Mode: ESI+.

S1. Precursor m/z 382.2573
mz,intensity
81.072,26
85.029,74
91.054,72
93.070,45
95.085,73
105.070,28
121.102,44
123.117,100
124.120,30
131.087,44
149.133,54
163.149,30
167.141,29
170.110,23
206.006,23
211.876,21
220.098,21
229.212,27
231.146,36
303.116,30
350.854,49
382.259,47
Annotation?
Lipid: CAR 14:3;O (C21H35NO5, [M+H]+). Only the carbons, unsaturation and extra oxygens of the chain are known. Eluted at 414 s. CE 15.
Peak assignments: m/z 85.029 C4H5O2+; m/z 91.054 C7H7+; m/z 93.070 C7H9+; m/z 95.085 C7H11+; m/z 105.070 C8H9+; m/z 121.102 C9H13+; m/z 123.117 C9H15+; m/z 131.087 C10H11+; m/z 149.133 C11H17+; m/z 163.149 C12H19+; m/z 170.110 C13H14+•; m/z 382.259 precursor

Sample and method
MS platform: Waters SYNAPT G2-S
